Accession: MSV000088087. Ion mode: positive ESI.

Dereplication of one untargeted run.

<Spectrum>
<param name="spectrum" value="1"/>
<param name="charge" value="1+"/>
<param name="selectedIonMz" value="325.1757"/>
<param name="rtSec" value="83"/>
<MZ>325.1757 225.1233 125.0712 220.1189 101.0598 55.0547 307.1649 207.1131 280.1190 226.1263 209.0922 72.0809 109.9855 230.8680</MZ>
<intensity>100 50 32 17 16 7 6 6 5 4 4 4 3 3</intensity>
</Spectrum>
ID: Tentative composition C16H25N2O5+. This ion alone may not settle the call.
Assigned peaks: 55.0547 C4H7+; 72.0809 C4H10N+; 101.0598 C5H9O2+; 125.0712 C6H9N2O+; 207.1131 C11H15N2O2+ (C5H10O3 lost); 209.0922 C10H13N2O3+ (C6H12O2 lost); 220.1189 C9H18NO5+ (C7H7N lost); 225.1233 C11H17N2O3+ (C5H8O2 lost); 280.1190 C14H18NO5+ (C2H7N lost); 307.1649 C16H23N2O4+ (H2O lost); 325.1757 precursor

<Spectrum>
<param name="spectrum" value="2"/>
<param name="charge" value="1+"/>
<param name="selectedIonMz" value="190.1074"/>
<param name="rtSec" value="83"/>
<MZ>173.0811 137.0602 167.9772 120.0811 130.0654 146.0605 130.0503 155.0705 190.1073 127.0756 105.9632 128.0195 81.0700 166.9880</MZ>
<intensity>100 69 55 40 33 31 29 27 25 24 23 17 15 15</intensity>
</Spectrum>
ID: The ion is C8H16NO4+.
Assigned peaks: 81.0700 C6H9+ (C2H7NO4 lost); 127.0756 C7H11O2+ (CH5NO2 lost); 130.0503 C5H8NO3+ (C3H8O lost); 137.0602 C8H9O2+ (2 H2O + NH3 lost); 155.0705 C8H11O3+ (H2O + NH3 lost); 173.0811 C8H13O4+ (NH3 lost); 190.1073 precursor

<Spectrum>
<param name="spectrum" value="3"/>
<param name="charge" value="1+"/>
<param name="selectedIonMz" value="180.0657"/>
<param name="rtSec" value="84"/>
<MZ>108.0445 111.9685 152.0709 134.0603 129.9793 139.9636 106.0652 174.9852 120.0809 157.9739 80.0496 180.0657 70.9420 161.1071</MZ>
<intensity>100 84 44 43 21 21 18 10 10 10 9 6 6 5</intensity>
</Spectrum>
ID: The ion is C9H10NO3+.
Candidates, with the chance of each: 0.09 2-[2-formyl-5-(hydroxymethyl)pyrrol-1-yl]propanoic acid, CC(C(=O)O)n1c(C=O)ccc1CO as [M+H-H2O]+ (in silico); 0.08 CC1C(=O)OCc2ccc(C=O)n21 as [M+H]+; 0.83 other
Assigned peaks: 80.0496 C5H6N+ (C4H4O3 lost); 106.0652 C7H8N+ (C2H2O3 lost); 108.0445 C6H6NO+ (C3H4O2 lost); 134.0603 C8H8NO+ (CH2O2 lost); 152.0709 C8H10NO2+ (CO lost); 180.0657 precursor
